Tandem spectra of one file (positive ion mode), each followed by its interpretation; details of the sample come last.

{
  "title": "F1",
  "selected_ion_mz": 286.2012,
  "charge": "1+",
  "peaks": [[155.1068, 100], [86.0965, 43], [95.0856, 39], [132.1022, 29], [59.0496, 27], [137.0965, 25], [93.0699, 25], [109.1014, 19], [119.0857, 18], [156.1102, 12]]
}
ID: Composition C15H28NO4+; not identified further. Class: Carboxylic acids and derivatives. Confidence 1.00. tR 4.2 min.
Peak formulas, by exact mass: 59.0496: C3H7O+ | 86.0965: C5H12N+ | 93.0699: C7H9+ | 95.0856: C7H11+ | 109.1014: C8H13+ | 119.0857: C9H11+ | 132.1022: C6H14NO2+ | 137.0965: C9H13O+ | 155.1068: C9H15O2+

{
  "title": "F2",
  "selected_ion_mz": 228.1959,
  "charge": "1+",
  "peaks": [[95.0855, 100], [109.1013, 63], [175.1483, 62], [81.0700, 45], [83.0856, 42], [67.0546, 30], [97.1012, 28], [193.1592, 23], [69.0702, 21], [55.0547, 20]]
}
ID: Composition C13H26NO2+; not identified further. Confidence 1.00. tR 4.2 min.
Peak formulas, by exact mass: 55.0547: C4H7+ | 67.0546: C5H7+ | 69.0702: C5H9+ | 81.0700: C6H9+ | 83.0856: C6H11+ | 95.0855: C7H11+ | 97.1012: C7H13+ | 109.1013: C8H13+ | 175.1483: C13H19+ loss of 2 H2O + NH3 | 193.1592: C13H21O+ loss of H2O + NH3

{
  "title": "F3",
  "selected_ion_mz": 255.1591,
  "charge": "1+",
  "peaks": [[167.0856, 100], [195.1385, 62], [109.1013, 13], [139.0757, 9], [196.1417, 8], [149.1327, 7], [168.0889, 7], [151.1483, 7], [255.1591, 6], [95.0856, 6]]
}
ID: Composition C14H23O4+; not identified further. May be an in-source fragment. Confidence 0.97. tR 4.3 min.
Peak formulas, by exact mass: 95.0856: C7H11+ | 109.1013: C8H13+ | 139.0757: C8H11O2+ | 149.1327: C11H17+ | 151.1483: C11H19+ | 167.0856: C13H11+ loss of CH12O4 | 195.1385: C12H19O2+ loss of C2H4O2 | 255.1591: C14H23O4+ (precursor)

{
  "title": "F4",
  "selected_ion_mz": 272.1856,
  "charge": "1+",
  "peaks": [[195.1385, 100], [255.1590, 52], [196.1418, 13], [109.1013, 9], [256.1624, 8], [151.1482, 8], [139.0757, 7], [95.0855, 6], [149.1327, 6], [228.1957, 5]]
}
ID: Composition C14H26NO4+; not identified further. Confidence 1.00. tR 4.3 min.
Peak formulas, by exact mass: 95.0855: C7H11+ | 109.1013: C8H13+ | 139.0757: C8H11O2+ | 149.1327: C11H17+ | 151.1482: C11H19+ | 195.1385: C12H19O2+ loss of C2H7NO2 | 228.1957: C13H26NO2+ loss of CO2 | 255.1590: C14H23O4+ loss of NH3

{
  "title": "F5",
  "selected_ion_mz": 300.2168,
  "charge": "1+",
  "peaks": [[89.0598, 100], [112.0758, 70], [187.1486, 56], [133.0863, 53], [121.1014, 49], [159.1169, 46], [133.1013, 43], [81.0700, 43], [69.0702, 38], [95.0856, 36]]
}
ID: Composition C16H30NO4+; not identified further. Confidence 0.99. tR 4.3 min.
Peak formulas, by exact mass: 69.0702: C5H9+ | 81.0700: C6H9+ | 95.0856: C7H11+ | 121.1014: C9H13+ | 133.1013: C10H13+ | 159.1169: C12H15+ | 187.1486: C14H19+

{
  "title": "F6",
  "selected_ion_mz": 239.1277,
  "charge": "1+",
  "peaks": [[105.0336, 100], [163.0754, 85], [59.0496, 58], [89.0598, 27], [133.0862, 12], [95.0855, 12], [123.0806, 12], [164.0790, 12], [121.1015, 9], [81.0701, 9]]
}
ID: Likely formula C13H18O4 ([M+H]+, ion C13H19O4+). Confidence 0.94. tR 4.3 min.
Peak formulas, by exact mass: 59.0496: C3H7O+ | 81.0701: C6H9+ | 89.0598: C4H9O2+ | 95.0855: C7H11+ | 105.0336: C7H5O+ | 121.1015: C9H13+ | 123.0806: C8H11O+ | 133.0862: C6H13O3+ | 163.0754: C10H11O2+ loss of C3H8O2

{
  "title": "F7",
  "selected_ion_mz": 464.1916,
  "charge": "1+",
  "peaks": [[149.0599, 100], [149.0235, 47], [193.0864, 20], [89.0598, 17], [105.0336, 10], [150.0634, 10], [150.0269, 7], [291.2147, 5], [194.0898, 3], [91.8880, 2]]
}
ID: Likely formula C23H26O9 ([M+NH4]+, ion C23H30NO9+). Class: Benzene and substituted derivatives. Confidence 0.98. tR 4.3 min.
Peak formulas, by exact mass: 89.0598: C4H9O2+ | 105.0336: C7H5O+ | 149.0235: C8H5O3+ | 149.0599: C9H9O2+ | 193.0864: C11H13O3+
Structure candidates for C23H26O9 [M+NH4]+, most likely first: 0.23 O=C(OCCOCCOC(=O)c1ccccc1C(=O)OCCOCCO)c1ccccc1 (in silico) | 0.77 other

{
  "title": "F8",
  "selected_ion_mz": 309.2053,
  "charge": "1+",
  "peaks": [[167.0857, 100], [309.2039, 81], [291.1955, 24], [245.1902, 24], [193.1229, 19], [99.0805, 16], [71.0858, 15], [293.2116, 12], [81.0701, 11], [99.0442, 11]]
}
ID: Not annotated. tR 4.4 min.

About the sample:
Organism or sample type: Homo sapiens
Mass spectrometer: Q Exactive
Study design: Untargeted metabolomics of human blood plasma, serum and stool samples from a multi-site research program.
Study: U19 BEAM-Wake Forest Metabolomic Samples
Tags: Serum, Plasma, Fecal
